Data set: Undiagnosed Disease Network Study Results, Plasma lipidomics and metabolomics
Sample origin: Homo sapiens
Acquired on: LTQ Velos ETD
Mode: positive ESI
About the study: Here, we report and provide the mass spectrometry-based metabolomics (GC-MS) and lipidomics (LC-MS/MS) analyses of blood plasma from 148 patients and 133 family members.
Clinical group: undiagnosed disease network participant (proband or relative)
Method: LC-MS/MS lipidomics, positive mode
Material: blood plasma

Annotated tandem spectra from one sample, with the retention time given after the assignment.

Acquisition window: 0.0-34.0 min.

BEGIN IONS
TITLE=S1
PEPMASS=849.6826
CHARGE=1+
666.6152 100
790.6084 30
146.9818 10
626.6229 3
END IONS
Lipid SM 43:2;O2 (C48H95N2O6P, [M+Na]+); chains and positions are not fixed. Confidence 0.96. Retention 23.76 min.
Peaks: 146.9818: C2H5NaO4P+; 790.6084: C45H86NNaO6P+ (C3H9N lost)

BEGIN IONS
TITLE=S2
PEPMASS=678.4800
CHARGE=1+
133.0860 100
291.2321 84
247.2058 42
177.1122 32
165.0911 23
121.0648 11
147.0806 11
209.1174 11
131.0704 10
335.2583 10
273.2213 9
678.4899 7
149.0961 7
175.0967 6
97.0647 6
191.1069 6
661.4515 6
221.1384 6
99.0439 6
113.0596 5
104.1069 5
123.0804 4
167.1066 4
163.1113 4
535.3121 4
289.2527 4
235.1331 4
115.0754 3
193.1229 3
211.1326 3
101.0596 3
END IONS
The ion is C35H68NO11+. Likely class: Phenol ethers. Confidence 0.99. Retention 6.52 min.
Peaks: 97.0647: C6H9O+; 99.0439: C5H7O2+; 113.0596: C6H9O2+; 121.0648: C8H9O+; 123.0804: C8H11O+; 131.0704: C6H11O3+; 133.0860: C6H13O3+; 147.0806: C10H11O+; 149.0961: C10H13O+; 163.1113: C11H15O+; 165.0911: C10H13O2+; 167.1066: C10H15O2+; 175.0967: C8H15O4+; 177.1122: C8H17O4+; 191.1069: C12H15O2+; 209.1174: C12H17O3+; 221.1384: C10H21O5+; 247.2058: C17H27O+; 273.2213: C19H29O+; 291.2321: C19H31O2+; 335.2583: C21H35O3+; 661.4515: C35H65O11+ (NH3 lost)

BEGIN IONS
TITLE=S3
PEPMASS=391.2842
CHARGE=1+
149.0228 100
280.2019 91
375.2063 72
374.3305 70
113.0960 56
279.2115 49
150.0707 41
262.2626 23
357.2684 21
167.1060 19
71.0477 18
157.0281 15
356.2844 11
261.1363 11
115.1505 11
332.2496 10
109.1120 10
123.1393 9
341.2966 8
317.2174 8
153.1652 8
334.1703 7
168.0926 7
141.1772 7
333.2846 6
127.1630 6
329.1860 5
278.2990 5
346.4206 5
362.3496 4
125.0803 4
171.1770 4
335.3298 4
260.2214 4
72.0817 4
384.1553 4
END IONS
The ion is C24H39O4+. Likely class: Benzene and substituted derivatives. Confidence 0.94. Retention 13.23 min.
Ranked candidates for C24H38O4 [M+H]+: 4% Dioctyl Phthalate, CCCCCCCCOC(=O)c1ccccc1C(=O)OCCCCCCCC; 3% bis(2-methylheptyl) benzene-1,2-dicarboxylate, CCCCCC(C)COC(=O)c1ccccc1C(=O)OCC(C)CCCCC; 3% Diisooctyl phthalate, CC(C)CCCCCOC(=O)c1ccccc1C(=O)OCCCCCC(C)C; 90% something else
Peaks: 113.0960: C7H13O+; 149.0228: C8H5O3+; 167.1060: C10H15O2+; 279.2115: C21H27+ (C3H12O4 lost); 280.2019: C17H28O3+•

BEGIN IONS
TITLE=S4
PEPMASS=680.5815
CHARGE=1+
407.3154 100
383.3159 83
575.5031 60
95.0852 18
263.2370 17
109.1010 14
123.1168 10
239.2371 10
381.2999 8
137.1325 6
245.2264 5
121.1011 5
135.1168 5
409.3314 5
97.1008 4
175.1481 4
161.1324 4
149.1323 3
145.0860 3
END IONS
C41H78NO6+; most likely C41H74O6 as [M+NH4]+. No structure assigned. Confidence 0.96. Retention 24.07 min.
Peaks: 95.0852: C7H11+; 97.1008: C7H13+; 109.1010: C8H13+; 121.1011: C9H13+; 123.1168: C9H15+; 135.1168: C10H15+; 137.1325: C10H17+; 239.2371: C16H31O+; 245.2264: C18H29+; 263.2370: C18H31O+; 381.2999: C23H41O4+; 383.3159: C23H43O4+; 407.3154: C25H43O4+; 409.3314: C25H45O4+; 575.5031: C37H67O4+ (C4H11NO2 lost)

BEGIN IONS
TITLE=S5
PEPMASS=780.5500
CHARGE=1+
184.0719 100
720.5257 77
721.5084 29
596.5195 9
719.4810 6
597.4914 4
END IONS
Lipid: PC 36:5 (C44H78NO8P, [M+H]+). Sum composition; the individual chains are not resolved. Retention 17.75 min.

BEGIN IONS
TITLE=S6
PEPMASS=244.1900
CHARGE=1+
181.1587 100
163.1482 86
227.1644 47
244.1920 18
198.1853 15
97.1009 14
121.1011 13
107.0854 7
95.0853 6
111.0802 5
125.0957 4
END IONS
The ion is C13H26NO3+. Confidence 1.00. Retention 10.51 min.
Peaks: 95.0853: C7H11+ (C6H15NO3 lost); 97.1009: C7H13+ (C6H13NO3 lost); 107.0854: C8H11+ (C5H15NO3 lost); 111.0802: C7H11O+ (C6H15NO2 lost); 121.1011: C9H13+ (C4H13NO3 lost); 125.0957: C8H13O+ (C5H13NO2 lost); 163.1482: C12H19+ (CH7NO3 lost); 181.1587: C12H21O+ (CH5NO2 lost); 198.1853: C12H24NO+ (CH2O2 lost); 227.1644: C13H23O3+ (NH3 lost); 244.1920: C13H26NO3+ precursor

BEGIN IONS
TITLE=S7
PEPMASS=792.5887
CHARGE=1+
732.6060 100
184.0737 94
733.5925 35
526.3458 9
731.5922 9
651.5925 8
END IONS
[M+H]+ of PC O-38:6, C46H82NO7P (rule-based lipid annotation). Sum composition; the individual chains are not resolved. Retention 19.99 min.
Peaks: 184.0737: C5H15NO4P+; 733.5925: C45H82O5P+ (CHNO2 lost)

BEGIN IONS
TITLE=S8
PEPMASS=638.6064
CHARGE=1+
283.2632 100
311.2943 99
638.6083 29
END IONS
The ion is C40H80NO4+. Confidence 0.95. Retention 23.93 min.
Peaks: 283.2632: C18H35O2+; 311.2943: C20H39O2+; 638.6083: C40H80NO4+ precursor
